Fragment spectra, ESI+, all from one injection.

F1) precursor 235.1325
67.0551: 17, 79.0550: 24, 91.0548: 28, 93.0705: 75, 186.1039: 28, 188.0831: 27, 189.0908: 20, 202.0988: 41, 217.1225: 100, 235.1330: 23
The ion is C14H19O3+. Confidence 1.00. Collision energy 27.5.
Fragment ions: 67.0551 C5H7+ (C9H12O3 lost); 79.0550 C6H7+ (C8H12O3 lost); 91.0548 C7H7+ (C7H12O3 lost); 93.0705 C7H9+ (C7H10O3 lost); 186.1039 C13H14O+•; 188.0831 C12H12O2+•; 189.0908 C12H13O2+ (C2H6O lost); 202.0988 C13H14O2+•; 217.1225 C14H17O2+ (H2O lost); 235.1330 C14H19O3+ (precursor)

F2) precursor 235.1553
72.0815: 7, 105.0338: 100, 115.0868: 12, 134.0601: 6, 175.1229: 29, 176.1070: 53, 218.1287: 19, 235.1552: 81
The ion is C12H19N4O+. Likely class: Benzene and substituted derivatives. Confidence 1.00. Collision energy 27.5.
Fragment ions: 72.0815 C4H10N+ (C8H9N3O lost); 105.0338 C7H5O+ (C5H14N4 lost); 115.0868 C5H11N2O+ (C7H8N2 lost); 134.0601 C8H8NO+ (C4H11N3 lost); 175.1229 C11H15N2+ (CH4N2O lost); 176.1070 C11H14NO+ (CH5N3 lost); 218.1287 C12H16N3O+ (NH3 lost); 235.1552 C12H19N4O+ (precursor)

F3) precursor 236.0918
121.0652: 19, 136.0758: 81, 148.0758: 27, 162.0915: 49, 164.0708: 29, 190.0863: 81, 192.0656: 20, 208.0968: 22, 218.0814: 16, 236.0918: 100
Likely formula C12H13NO4 ([M+H]+, ion C12H14NO4+). Confidence 0.70. Collision energy 27.5.
Fragment ions: 121.0652 C8H9O+ (C4H5NO3 lost); 136.0758 C8H10NO+ (C4H4O3 lost); 148.0758 C9H10NO+ (C3H4O3 lost); 162.0915 C10H12NO+ (C2H2O3 lost); 164.0708 C9H10NO2+ (C3H4O2 lost); 190.0863 C11H12NO2+ (CH2O2 lost); 192.0656 C10H10NO3+ (C2H4O lost); 208.0968 C11H14NO3+ (CO lost); 218.0814 C12H12NO3+ (H2O lost); 236.0918 C12H14NO4+ (precursor)
Possible structures for C12H13NO4 [M+H]+ (probability): 46% 4-(4-methoxy-2-methylanilino)-4-oxobut-2-enoic acid, COc1ccc(NC(=O)C=CC(=O)O)c(C)c1; 54% none of these

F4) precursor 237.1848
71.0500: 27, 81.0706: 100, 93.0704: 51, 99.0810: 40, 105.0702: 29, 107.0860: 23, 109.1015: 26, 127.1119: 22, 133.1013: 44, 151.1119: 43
The ion is C15H25O2+. Confidence 1.00. Collision energy 27.5.
Fragment ions: 71.0500 C4H7O+ (C11H18O lost); 81.0706 C6H9+ (C9H16O2 lost); 93.0704 C7H9+ (C8H16O2 lost); 99.0810 C6H11O+ (C9H14O lost); 105.0702 C8H9+ (C7H16O2 lost); 107.0860 C8H11+ (C7H14O2 lost); 109.1015 C8H13+ (C7H12O2 lost); 127.1119 C8H15O+ (C7H10O lost); 133.1013 C10H13+ (C5H12O2 lost); 151.1119 C10H15O+ (C5H10O lost)

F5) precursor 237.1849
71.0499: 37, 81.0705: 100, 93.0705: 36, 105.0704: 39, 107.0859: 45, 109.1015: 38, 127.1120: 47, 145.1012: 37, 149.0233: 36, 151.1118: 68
The ion is C15H25O2+. Confidence 1.00. Collision energy 27.5.
Fragment ions: 71.0499 C4H7O+ (C11H18O lost); 81.0705 C6H9+ (C9H16O2 lost); 93.0705 C7H9+ (C8H16O2 lost); 105.0704 C8H9+ (C7H16O2 lost); 107.0859 C8H11+ (C7H14O2 lost); 109.1015 C8H13+ (C7H12O2 lost); 127.1120 C8H15O+ (C7H10O lost); 151.1118 C10H15O+ (C5H10O lost)

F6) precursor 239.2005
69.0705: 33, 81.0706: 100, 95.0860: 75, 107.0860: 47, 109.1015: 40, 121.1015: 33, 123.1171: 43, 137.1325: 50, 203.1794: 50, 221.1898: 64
Likely formula C15H26O2 ([M+H]+, ion C15H27O2+). Likely class: Prenol lipids. Confidence 0.95. Collision energy 27.5.
Fragment ions: 69.0705 C5H9+ (C10H18O2 lost); 81.0706 C6H9+ (C9H18O2 lost); 95.0860 C7H11+ (C8H16O2 lost); 107.0860 C8H11+ (C7H16O2 lost); 109.1015 C8H13+ (C7H14O2 lost); 121.1015 C9H13+ (C6H14O2 lost); 123.1171 C9H15+ (C6H12O2 lost); 137.1325 C10H17+ (C5H10O2 lost); 203.1794 C15H23+ (2 H2O lost); 221.1898 C15H25O+ (H2O lost)

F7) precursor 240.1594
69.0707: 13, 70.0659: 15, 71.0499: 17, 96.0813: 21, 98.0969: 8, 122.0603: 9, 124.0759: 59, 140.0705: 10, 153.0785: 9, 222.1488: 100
Likely formula C13H21NO3 ([M+H]+, ion C13H22NO3+). Confidence 0.96. Collision energy 27.5.
Fragment ions: 69.0707 C5H9+ (C8H13NO3 lost); 70.0659 C4H8N+ (C9H14O3 lost); 71.0499 C4H7O+ (C9H15NO2 lost); 96.0813 C6H10N+ (C7H12O3 lost); 98.0969 C6H12N+ (C7H10O3 lost); 122.0603 C7H8NO+ (C6H14O2 lost); 124.0759 C7H10NO+ (C6H12O2 lost); 140.0705 C7H10NO2+ (C6H12O lost); 222.1488 C13H20NO2+ (H2O lost)

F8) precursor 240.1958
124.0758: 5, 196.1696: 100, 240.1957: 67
The ion is C14H26NO2+. Confidence 0.98. Collision energy 27.5.
Fragment ions: 124.0758 C7H10NO+ (C7H16O lost); 196.1696 C12H22NO+ (C2H4O lost); 240.1957 C14H26NO2+ (precursor)

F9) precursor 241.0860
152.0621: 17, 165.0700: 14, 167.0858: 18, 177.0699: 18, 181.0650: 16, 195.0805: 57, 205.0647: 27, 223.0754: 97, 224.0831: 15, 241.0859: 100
The ion is C15H13O3+. Confidence 1.00. Collision energy 27.5.
Fragment ions: 152.0621 C12H8+•; 165.0700 C13H9+ (C2H4O3 lost); 167.0858 C13H11+ (C2H2O3 lost); 177.0699 C14H9+ (CH2O2 + H2O lost); 181.0650 C13H9O+ (C2H4O2 lost); 195.0805 C14H11O+ (CH2O2 lost); 205.0647 C15H9O+ (2 H2O lost); 223.0754 C15H11O2+ (H2O lost); 224.0831 C15H12O2+•; 241.0859 C15H13O3+ (precursor)

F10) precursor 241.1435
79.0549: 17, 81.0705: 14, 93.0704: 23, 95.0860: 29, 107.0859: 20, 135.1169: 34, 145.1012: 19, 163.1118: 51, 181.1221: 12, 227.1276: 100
Likely formula C13H20O4 ([M+H]+, ion C13H21O4+). Confidence 0.99. Collision energy 27.5.
Fragment ions: 79.0549 C6H7+ (C7H14O4 lost); 81.0705 C6H9+ (C7H12O4 lost); 93.0704 C7H9+ (C6H12O4 lost); 95.0860 C7H11+ (C6H10O4 lost); 107.0859 C8H11+ (C5H10O4 lost); 135.1169 C10H15+ (C3H6O4 lost); 145.1012 C11H13+ (C2H8O4 lost); 163.1118 C11H15O+ (C2H6O3 lost); 181.1221 C11H17O2+ (C2H4O2 lost); 227.1276 C12H19O4+ (CH2 lost)

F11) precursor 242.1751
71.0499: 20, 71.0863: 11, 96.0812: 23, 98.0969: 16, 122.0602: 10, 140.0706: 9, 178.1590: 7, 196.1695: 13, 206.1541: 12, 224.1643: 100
Likely formula C13H23NO3 ([M+H]+, ion C13H24NO3+). Confidence 0.96. Collision energy 27.5.
Fragment ions: 71.0499 C4H7O+ (C9H17NO2 lost); 71.0863 C5H11+ (C8H13NO3 lost); 96.0812 C6H10N+ (C7H14O3 lost); 98.0969 C6H12N+ (C7H12O3 lost); 122.0602 C7H8NO+ (C6H16O2 lost); 140.0706 C7H10NO2+ (C6H14O lost); 178.1590 C12H20N+ (CH2O2 + H2O lost); 196.1695 C12H22NO+ (CH2O2 lost); 206.1541 C13H20NO+ (2 H2O lost); 224.1643 C13H22NO2+ (H2O lost)

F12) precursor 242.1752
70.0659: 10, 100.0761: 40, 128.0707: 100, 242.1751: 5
The ion is C13H24NO3+. Confidence 0.94. Collision energy 27.5.
Fragment ions: 70.0659 C4H8N+ (C9H16O3 lost); 100.0761 C5H10NO+ (C8H14O2 lost); 128.0707 C6H10NO2+ (C7H14O lost); 242.1751 C13H24NO3+ (precursor)

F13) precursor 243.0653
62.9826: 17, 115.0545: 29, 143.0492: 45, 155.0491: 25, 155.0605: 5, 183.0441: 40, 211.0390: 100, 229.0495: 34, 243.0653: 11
Likely formula C14H10O4 ([M+H]+, ion C14H11O4+). Confidence 0.94. Collision energy 27.5.
Fragment ions: 115.0545 C9H7+ (C5H4O4 lost); 143.0492 C10H7O+ (C4H4O3 lost); 155.0491 C11H7O+ (C3H4O3 lost); 183.0441 C12H7O2+ (C2H4O2 lost); 211.0390 C13H7O3+ (CH4O lost); 229.0495 C13H9O4+ (CH2 lost); 243.0653 C14H11O4+ (precursor)
Possible structures for C14H10O4 [M+H]+ (probability): 26% furomollugin, COC(=O)c1c(O)c2ccccc2c2occc12; 8% methyl 1-oxobenzo[e][1]benzofuran-2-carboxylate, COC(=O)C1Oc2ccc3ccccc3c2C1=O; 4% COC(=O)C=c1oc2cccc3cccc(o1)c32; 62% none of these

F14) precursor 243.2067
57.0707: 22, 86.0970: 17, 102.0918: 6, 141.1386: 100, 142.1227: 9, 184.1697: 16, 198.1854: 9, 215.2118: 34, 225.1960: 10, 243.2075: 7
Likely formula C13H26N2O2 ([M+H]+, ion C13H27N2O2+). Confidence 0.83. Collision energy 27.5.
Fragment ions: 57.0707 C4H9+ (C9H18N2O2 lost); 86.0970 C5H12N+ (C8H15NO2 lost); 102.0918 C5H12NO+ (C8H15NO lost); 141.1386 C8H17N2+ (C5H10O2 lost); 142.1227 C8H16NO+ (C5H11NO lost); 184.1697 C11H22NO+ (C2H5NO lost); 198.1854 C12H24NO+ (CH3NO lost); 215.2118 C12H27N2O+ (CO lost); 225.1960 C13H25N2O+ (H2O lost); 243.2075 C13H27N2O2+ (precursor)
Possible structures for C13H26N2O2 [M+H]+ (probability): 7% CC(CNC(=O)C(C)(C)C)NC(=O)C(C)(C)C; 6% CC(C)(C)C(=O)NCCCNC(=O)C(C)(C)C; 87% none of these

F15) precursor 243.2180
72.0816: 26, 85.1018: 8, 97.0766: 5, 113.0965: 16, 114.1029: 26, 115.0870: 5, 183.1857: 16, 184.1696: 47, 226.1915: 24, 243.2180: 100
Likely formula C12H26N4O ([M+H]+, ion C12H27N4O+). Confidence 0.97. Collision energy 27.5.
Fragment ions: 72.0816 C4H10N+ (C8H17N3O lost); 85.1018 C6H13+ (C6H14N4O lost); 97.0766 C5H9N2+ (C7H18N2O lost); 113.0965 C7H13O+ (C5H14N4 lost); 114.1029 C5H12N3+ (C7H15NO lost); 115.0870 C5H11N2O+ (C7H16N2 lost); 183.1857 C11H23N2+ (CH4N2O lost); 184.1696 C11H22NO+ (CH5N3 lost); 226.1915 C12H24N3O+ (NH3 lost); 243.2180 C12H27N4O+ (precursor)

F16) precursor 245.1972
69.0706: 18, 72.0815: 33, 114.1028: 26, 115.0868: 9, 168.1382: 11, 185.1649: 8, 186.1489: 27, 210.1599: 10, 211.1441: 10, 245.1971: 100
Likely formula C11H24N4O2 ([M+H]+, ion C11H25N4O2+). Likely class: Fatty Acyls. Confidence 0.97. Collision energy 27.5.
Fragment ions: 69.0706 C5H9+ (C6H16N4O2 lost); 72.0815 C4H10N+ (C7H15N3O2 lost); 114.1028 C5H12N3+ (C6H13NO2 lost); 115.0868 C5H11N2O+ (C6H14N2O lost); 168.1382 C10H18NO+ (CH7N3O lost); 185.1649 C10H21N2O+ (CH4N2O lost); 186.1489 C10H20NO2+ (CH5N3 lost); 210.1599 C11H20N3O+ (H2O + NH3 lost); 245.1971 C11H25N4O2+ (precursor)
Possible structures for C11H24N4O2 [M+H]+ (probability): 11% N=C(N)NCCCCNC(=O)CCCCCO (in silico); 3% CCCC(O)CC(=O)NCCCCNC(=N)N (in silico); 86% none of these

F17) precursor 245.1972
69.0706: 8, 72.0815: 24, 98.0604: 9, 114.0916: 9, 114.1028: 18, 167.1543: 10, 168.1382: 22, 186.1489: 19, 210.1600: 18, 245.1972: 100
Likely formula C11H24N4O2 ([M+H]+, ion C11H25N4O2+). Confidence 0.94. Collision energy 27.5.
Fragment ions: 69.0706 C5H9+ (C6H16N4O2 lost); 72.0815 C4H10N+ (C7H15N3O2 lost); 98.0604 C5H8NO+ (C6H17N3O lost); 114.0916 C6H12NO+ (C5H13N3O lost); 114.1028 C5H12N3+ (C6H13NO2 lost); 167.1543 C10H19N2+ (CH6N2O2 lost); 168.1382 C10H18NO+ (CH7N3O lost); 186.1489 C10H20NO2+ (CH5N3 lost); 210.1600 C11H20N3O+ (H2O + NH3 lost); 245.1972 C11H25N4O2+ (precursor)
Possible structures for C11H24N4O2 [M+H]+ (probability): 11% N=C(N)NCCCCNC(=O)CCCCCO (in silico); 3% CCCC(O)CC(=O)NCCCCNC(=N)N (in silico); 86% none of these

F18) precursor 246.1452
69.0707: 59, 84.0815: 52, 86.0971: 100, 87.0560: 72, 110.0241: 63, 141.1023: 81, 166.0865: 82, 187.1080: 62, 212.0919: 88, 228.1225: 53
Likely formula C10H19N3O4 ([M+H]+, ion C10H20N3O4+). Likely class: Carboxylic acids and derivatives. Confidence 0.96. Collision energy 27.5.
Fragment ions: 69.0707 C5H9+ (C5H11N3O4 lost); 84.0815 C5H10N+ (C5H10N2O4 lost); 86.0971 C5H12N+ (C5H8N2O4 lost); 87.0560 C3H7N2O+ (C7H13NO3 lost); 110.0241 C5H4NO2+ (C5H16N2O2 lost); 141.1023 C7H13N2O+ (C3H7NO3 lost); 166.0865 C9H12NO2+ (CH8N2O2 lost); 187.1080 C8H15N2O3+ (C2H5NO lost)
Possible structures for C10H19N3O4 [M+H]+ (probability): 18% Asparaginyl-Isoleucine, CCC(C)C(NC(=O)C(N)CC(N)=O)C(=O)O; 4% Asn-Leu, CC(C)CC(NC(=O)C(N)CC(N)=O)C(=O)O; 78% none of these

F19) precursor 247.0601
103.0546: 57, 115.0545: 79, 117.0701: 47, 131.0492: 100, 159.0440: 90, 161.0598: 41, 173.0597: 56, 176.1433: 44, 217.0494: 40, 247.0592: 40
Likely formula C13H10O5 ([M+H]+, ion C13H11O5+). Confidence 0.84. Collision energy 27.5.
Fragment ions: 103.0546 C8H7+ (C5H4O5 lost); 115.0545 C9H7+ (C4H4O5 lost); 117.0701 C9H9+ (C4H2O5 lost); 131.0492 C9H7O+ (C4H4O4 lost); 159.0440 C10H7O2+ (C3H4O3 lost); 161.0598 C10H9O2+ (C3H2O3 lost); 173.0597 C11H9O2+ (C2H2O3 lost); 217.0494 C12H9O4+ (CH2O lost); 247.0592 C13H11O5+ (precursor)
Possible structures for C13H10O5 [M+H]+ (probability): 44% O=C1OCC2C3OC(c4cc5c(cc43)OCO5)C12; 11% O=C1OCC2C(=O)c3cc4c(cc3CC12)OCO4; 4% O=C1C(c2ccc3c(c2)OCO3)=CC2COC1O2; 4% 3-(1,3-benzodioxol-5-ylmethylidene)oxane-2,6-dione, O=C1CCC(=Cc2ccc3c(c2)OCO3)C(=O)O1; 37% none of these

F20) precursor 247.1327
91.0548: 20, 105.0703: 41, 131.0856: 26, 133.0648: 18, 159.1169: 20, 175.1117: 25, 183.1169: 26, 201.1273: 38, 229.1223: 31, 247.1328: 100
The ion is C15H19O3+. Confidence 1.00. Collision energy 27.5.
Fragment ions: 91.0548 C7H7+ (C8H12O3 lost); 105.0703 C8H9+ (C7H10O3 lost); 131.0856 C10H11+ (C5H8O3 lost); 133.0648 C9H9O+ (C6H10O2 lost); 159.1169 C12H15+ (C3H4O3 lost); 175.1117 C12H15O+ (C3H4O2 lost); 183.1169 C14H15+ (CH2O2 + H2O lost); 201.1273 C14H17O+ (CH2O2 lost); 229.1223 C15H17O2+ (H2O lost); 247.1328 C15H19O3+ (precursor)

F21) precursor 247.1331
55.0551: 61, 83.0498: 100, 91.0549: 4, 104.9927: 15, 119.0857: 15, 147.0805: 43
The ion is C15H19O3+. Confidence 1.00. Collision energy 27.5.
Fragment ions: 55.0551 C4H7+ (C11H12O3 lost); 83.0498 C5H7O+ (C10H12O2 lost); 91.0549 C7H7+ (C8H12O3 lost); 119.0857 C9H11+ (C6H8O3 lost); 147.0805 C10H11O+ (C5H8O2 lost)
Possible structures for C15H20O4 [M+H-H2O]+ (probability): 10% CC=C(C)C(=O)OCC(C)(O)c1ccc(C)cc1O; 90% none of these

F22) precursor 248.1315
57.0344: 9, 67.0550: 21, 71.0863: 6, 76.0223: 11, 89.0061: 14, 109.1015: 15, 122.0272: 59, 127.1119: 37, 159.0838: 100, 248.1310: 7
Likely formula C11H21NO3S ([M+H]+, ion C11H22NO3S+). Likely class: Carboxylic acids and derivatives. Confidence 0.99. Collision energy 27.5.
Fragment ions: 57.0344 C3H5O+ (C8H17NO2S lost); 67.0550 C5H7+ (C6H15NO3S lost); 71.0863 C5H11+ (C6H11NO3S lost); 76.0223 C2H6NS+ (C9H16O3 lost); 89.0061 C3H5OS+ (C8H17NO2 lost); 109.1015 C8H13+ (C3H9NO3S lost); 122.0272 C3H8NO2S+ (C8H14O lost); 127.1119 C8H15O+ (C3H7NO2S lost); 159.0838 C8H15OS+ (C3H7NO2 lost); 248.1310 C11H22NO3S+ (precursor)
Possible structures for C11H21NO3S [M+H]+ (probability): 16% CCCCCC(=O)CCSCC(N)C(=O)O (in silico); 84% none of these

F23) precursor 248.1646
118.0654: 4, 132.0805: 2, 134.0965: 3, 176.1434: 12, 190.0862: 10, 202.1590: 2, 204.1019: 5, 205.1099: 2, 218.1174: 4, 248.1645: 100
Likely formula C15H21NO2 ([M+H]+, ion C15H22NO2+). Confidence 0.94. Collision energy 27.5.
Fragment ions: 118.0654 C8H8N+ (C7H14O2 lost); 132.0805 C9H10N+ (C6H12O2 lost); 134.0965 C9H12N+ (C6H10O2 lost); 176.1434 C12H18N+ (C3H4O2 lost); 190.0862 C11H12NO2+ (C4H10 lost); 202.1590 C14H20N+ (CH2O2 lost); 204.1019 C12H14NO2+ (C3H8 lost); 205.1099 C12H15NO2+•; 218.1174 C13H16NO2+ (C2H6 lost); 248.1645 C15H22NO2+ (precursor)

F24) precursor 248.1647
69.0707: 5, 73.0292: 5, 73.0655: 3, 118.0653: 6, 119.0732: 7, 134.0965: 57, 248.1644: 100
The ion is C15H22NO2+. Confidence 0.96. Collision energy 27.5.
Fragment ions: 69.0707 C5H9+ (C10H13NO2 lost); 73.0292 C3H5O2+ (C12H17N lost); 73.0655 C4H9O+ (C11H13NO lost); 118.0653 C8H8N+ (C7H14O2 lost); 119.0732 C8H9N+•; 134.0965 C9H12N+ (C6H10O2 lost); 248.1644 C15H22NO2+ (precursor)

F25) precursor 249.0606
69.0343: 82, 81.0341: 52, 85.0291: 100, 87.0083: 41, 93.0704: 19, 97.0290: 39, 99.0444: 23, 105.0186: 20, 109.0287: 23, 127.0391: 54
The ion is C9H13O8+. Confidence 0.99. Collision energy 27.5.
Fragment ions: 69.0343 C4H5O+ (C5H8O7 lost); 81.0341 C5H5O+ (C4H8O7 lost); 85.0291 C4H5O2+ (C5H8O6 lost); 87.0083 C3H3O3+ (C6H10O5 lost); 93.0704 C7H9+ (C2H4O8 lost); 97.0290 C5H5O2+ (C4H8O6 lost); 99.0444 C5H7O2+ (C4H6O6 lost); 105.0186 C3H5O4+ (C6H8O4 lost); 109.0287 C6H5O2+ (C3H8O6 lost); 127.0391 C6H7O3+ (C3H6O5 lost)
Possible structures for C9H14O9 [M+H-H2O]+ (probability): 27% O=C(O)CC(=O)OCC1OC(O)C(O)C(O)C1O; 73% none of these

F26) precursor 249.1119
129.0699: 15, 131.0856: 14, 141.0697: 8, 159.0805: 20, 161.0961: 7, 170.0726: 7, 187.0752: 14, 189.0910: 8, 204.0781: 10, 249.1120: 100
The ion is C14H17O4+. Confidence 1.00. Collision energy 27.5.
Fragment ions: 129.0699 C10H9+ (C4H8O4 lost); 131.0856 C10H11+ (C4H6O4 lost); 141.0697 C11H9+ (C3H8O4 lost); 159.0805 C11H11O+ (C3H6O3 lost); 161.0961 C11H13O+ (C3H4O3 lost); 170.0726 C12H10O+•; 187.0752 C12H11O2+ (C2H6O2 lost); 189.0910 C12H13O2+ (C2H4O2 lost); 204.0781 C12H12O3+•; 249.1120 C14H17O4+ (precursor)

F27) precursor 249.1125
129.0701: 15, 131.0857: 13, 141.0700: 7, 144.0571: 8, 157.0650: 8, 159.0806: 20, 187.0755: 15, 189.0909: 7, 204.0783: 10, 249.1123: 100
The ion is C14H17O4+. Confidence 1.00. Collision energy 27.5.
Fragment ions: 129.0701 C10H9+ (C4H8O4 lost); 131.0857 C10H11+ (C4H6O4 lost); 141.0700 C11H9+ (C3H8O4 lost); 144.0571 C10H8O+•; 157.0650 C11H9O+ (C3H8O3 lost); 159.0806 C11H11O+ (C3H6O3 lost); 187.0755 C12H11O2+ (C2H6O2 lost); 189.0909 C12H13O2+ (C2H4O2 lost); 204.0783 C12H12O3+•; 249.1123 C14H17O4+ (precursor)

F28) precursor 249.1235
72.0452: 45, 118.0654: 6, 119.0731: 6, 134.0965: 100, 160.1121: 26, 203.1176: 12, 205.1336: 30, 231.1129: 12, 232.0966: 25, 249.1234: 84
The ion is C13H17N2O3+. Confidence 0.97. Collision energy 27.5.
Fragment ions: 72.0452 C3H6NO+ (C10H11NO2 lost); 118.0654 C8H8N+ (C5H9NO3 lost); 134.0965 C9H12N+ (C4H5NO3 lost); 160.1121 C11H14N+ (C2H3NO3 lost); 203.1176 C12H15N2O+ (CH2O2 lost); 205.1336 C12H17N2O+ (CO2 lost); 231.1129 C13H15N2O2+ (H2O lost); 232.0966 C13H14NO3+ (NH3 lost); 249.1234 C13H17N2O3+ (precursor)

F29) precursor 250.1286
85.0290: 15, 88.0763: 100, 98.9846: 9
Likely formula C10H19NO6 ([M+H]+, ion C10H20NO6+). Confidence 0.94. Collision energy 27.5.
Fragment ions: 85.0290 C4H5O2+ (C6H15NO4 lost); 88.0763 C4H10NO+ (C6H10O5 lost)
Possible structures for C10H19NO6 [M+H]+ (probability): 9% 2-(hydroxymethyl)-6-morpholin-4-yloxane-3,4,5-triol, OCC1OC(N2CCOCC2)C(O)C(O)C1O; 3% N-[3,4,5-trihydroxy-6-(hydroxymethyl)oxan-2-yl]butanamide, CCCC(=O)NC1OC(CO)C(O)C(O)C1O; 88% none of these

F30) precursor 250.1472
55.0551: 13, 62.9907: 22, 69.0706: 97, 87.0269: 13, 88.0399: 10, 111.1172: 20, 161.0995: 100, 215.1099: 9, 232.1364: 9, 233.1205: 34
Likely formula C11H23NO3S ([M+H]+, ion C11H24NO3S+). Likely class: Carboxylic acids and derivatives. Confidence 0.92. Collision energy 27.5.
Fragment ions: 55.0551 C4H7+ (C7H17NO3S lost); 62.9907 CH3OS+ (C10H21NO2 lost); 69.0706 C5H9+ (C6H15NO3S lost); 87.0269 C4H7S+ (C7H17NO3 lost); 88.0399 C3H6NO2+ (C8H18OS lost); 111.1172 C8H15+ (C3H9NO3S lost); 161.0995 C8H17OS+ (C3H7NO2 lost); 215.1099 C11H19O2S+ (H2O + NH3 lost); 232.1364 C11H22NO2S+ (H2O lost); 233.1205 C11H21O3S+ (NH3 lost)
Possible structures for C11H23NO3S [M+H]+ (probability): 12% 2-amino-3-(8-hydroxyoctylsulfanyl)propanoic acid, NC(CSCCCCCCCCO)C(=O)O; 5% CCCCCC(O)CCSCC(N)C(=O)O (in silico); 3% CCCCCCC(O)CSCC(N)C(=O)O (in silico); 80% none of these

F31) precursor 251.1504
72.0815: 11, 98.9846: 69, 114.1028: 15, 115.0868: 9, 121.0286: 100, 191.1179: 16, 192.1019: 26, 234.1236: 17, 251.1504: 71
Likely formula C12H18N4O2 ([M+H]+, ion C12H19N4O2+). Confidence 0.93. Collision energy 27.5.
Fragment ions: 72.0815 C4H10N+ (C8H9N3O2 lost); 114.1028 C5H12N3+ (C7H7NO2 lost); 115.0868 C5H11N2O+ (C7H8N2O lost); 121.0286 C7H5O2+ (C5H14N4 lost); 191.1179 C11H15N2O+ (CH4N2O lost); 192.1019 C11H14NO2+ (CH5N3 lost); 234.1236 C12H16N3O2+ (NH3 lost); 251.1504 C12H19N4O2+ (precursor)
Possible structures for C12H18N4O2 [M+H]+ (probability): 21% N-[4-(diaminomethylideneamino)butyl]-4-hydroxybenzamide, NC(N)=NCCCCNC(=O)c1ccc(O)cc1; 79% none of these

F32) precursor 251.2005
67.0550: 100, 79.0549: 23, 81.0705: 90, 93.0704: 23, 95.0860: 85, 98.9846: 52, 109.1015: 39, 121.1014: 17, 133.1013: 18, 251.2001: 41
The ion is C16H27O2+. Confidence 1.00. Collision energy 27.5.
Fragment ions: 67.0550 C5H7+ (C11H20O2 lost); 79.0549 C6H7+ (C10H20O2 lost); 81.0705 C6H9+ (C10H18O2 lost); 93.0704 C7H9+ (C9H18O2 lost); 95.0860 C7H11+ (C9H16O2 lost); 109.1015 C8H13+ (C8H14O2 lost); 121.1014 C9H13+ (C7H14O2 lost); 133.1013 C10H13+ (C6H14O2 lost); 251.2001 C16H27O2+ (precursor)

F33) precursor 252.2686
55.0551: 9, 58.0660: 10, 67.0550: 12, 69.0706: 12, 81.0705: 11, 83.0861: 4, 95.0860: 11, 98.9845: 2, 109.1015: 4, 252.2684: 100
The ion is C17H34N+. Confidence 1.00. Collision energy 27.5.
Fragment ions: 55.0551 C4H7+ (C13H27N lost); 58.0660 C3H8N+ (C14H26 lost); 67.0550 C5H7+ (C12H27N lost); 69.0706 C5H9+ (C12H25N lost); 81.0705 C6H9+ (C11H25N lost); 83.0861 C6H11+ (C11H23N lost); 95.0860 C7H11+ (C10H23N lost); 109.1015 C8H13+ (C9H21N lost); 252.2684 C17H34N+ (precursor)
Possible structures for C17H33N [M+H]+ (probability): 10% N-ethylpentadeca-4,14-dien-1-amine, C=CCCCCCCCCC=CCCCNCC; 7% 2-methyl-6-[(E)-undec-2-enyl]piperidine, CCCCCCCCC=CCC1CCCC(C)N1; 3% C=CCCCCCCCCC=CCCCN(C)C (in silico); 80% none of these

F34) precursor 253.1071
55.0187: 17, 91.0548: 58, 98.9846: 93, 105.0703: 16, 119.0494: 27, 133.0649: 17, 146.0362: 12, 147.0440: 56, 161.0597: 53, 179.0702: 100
The ion is C13H17O5+. Confidence 1.00. Collision energy 27.5.
Fragment ions: 55.0187 C3H3O+ (C10H14O4 lost); 91.0548 C7H7+ (C6H10O5 lost); 105.0703 C8H9+ (C5H8O5 lost); 119.0494 C8H7O+ (C5H10O4 lost); 133.0649 C9H9O+ (C4H8O4 lost); 146.0362 C9H6O2+•; 147.0440 C9H7O2+ (C4H10O3 lost); 161.0597 C10H9O2+ (C3H8O3 lost); 179.0702 C10H11O3+ (C3H6O2 lost)

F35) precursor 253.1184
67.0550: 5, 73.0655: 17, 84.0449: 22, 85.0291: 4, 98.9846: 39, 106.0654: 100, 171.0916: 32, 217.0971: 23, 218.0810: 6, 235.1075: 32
Likely formula C12H16N2O4 ([M+H]+, ion C12H17N2O4+). Confidence 0.98. Collision energy 27.5.
Fragment ions: 67.0550 C5H7+ (C7H10N2O4 lost); 73.0655 C4H9O+ (C8H8N2O3 lost); 84.0449 C4H6NO+ (C8H11NO3 lost); 85.0291 C4H5O2+ (C8H12N2O2 lost); 106.0654 C7H8N+ (C5H9NO4 lost); 171.0916 C11H11N2+ (CH6O4 lost); 217.0971 C12H13N2O2+ (2 H2O lost); 218.0810 C12H12NO3+ (H2O + NH3 lost); 235.1075 C12H15N2O3+ (H2O lost)
Possible structures for C12H16N2O4 [M+H]+ (probability): 21% NC(CCC(=O)Nc1ccccc1CO)C(=O)O (in silico); 79% none of these

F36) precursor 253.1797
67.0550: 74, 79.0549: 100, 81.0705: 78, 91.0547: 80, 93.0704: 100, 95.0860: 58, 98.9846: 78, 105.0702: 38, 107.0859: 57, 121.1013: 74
The ion is C15H25O3+. Confidence 1.00. Collision energy 27.5.
Fragment ions: 67.0550 C5H7+ (C10H18O3 lost); 79.0549 C6H7+ (C9H18O3 lost); 81.0705 C6H9+ (C9H16O3 lost); 91.0547 C7H7+ (C8H18O3 lost); 93.0704 C7H9+ (C8H16O3 lost); 95.0860 C7H11+ (C8H14O3 lost); 105.0702 C8H9+ (C7H16O3 lost); 107.0859 C8H11+ (C7H14O3 lost); 121.1013 C9H13+ (C6H12O3 lost)

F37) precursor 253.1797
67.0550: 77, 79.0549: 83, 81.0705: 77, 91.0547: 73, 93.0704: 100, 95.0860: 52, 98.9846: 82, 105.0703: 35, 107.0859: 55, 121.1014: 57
The ion is C15H25O3+. Confidence 1.00. Collision energy 27.5.
Fragment ions: 67.0550 C5H7+ (C10H18O3 lost); 79.0549 C6H7+ (C9H18O3 lost); 81.0705 C6H9+ (C9H16O3 lost); 91.0547 C7H7+ (C8H18O3 lost); 93.0704 C7H9+ (C8H16O3 lost); 95.0860 C7H11+ (C8H14O3 lost); 105.0703 C8H9+ (C7H16O3 lost); 107.0859 C8H11+ (C7H14O3 lost); 121.1014 C9H13+ (C6H12O3 lost)

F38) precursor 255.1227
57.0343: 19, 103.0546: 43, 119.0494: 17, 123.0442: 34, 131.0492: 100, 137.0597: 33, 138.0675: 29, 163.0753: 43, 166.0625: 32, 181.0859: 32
Likely formula C13H18O5 ([M+H]+, ion C13H19O5+). Confidence 0.89. Collision energy 27.5.
Fragment ions: 57.0343 C3H5O+ (C10H14O4 lost); 103.0546 C8H7+ (C5H12O5 lost); 119.0494 C8H7O+ (C5H12O4 lost); 123.0442 C7H7O2+ (C6H12O3 lost); 131.0492 C9H7O+ (C4H12O4 lost); 137.0597 C8H9O2+ (C5H10O3 lost); 138.0675 C8H10O2+•; 163.0753 C10H11O2+ (C3H8O3 lost); 166.0625 C9H10O3+•; 181.0859 C10H13O3+ (C3H6O2 lost)

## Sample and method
Species named by the depositors: Rostellularia procumbens
MS platform: Q Exactive
Study: Reference metabolome of Rostellularia procumbens, several tissues, redundant spectra removed
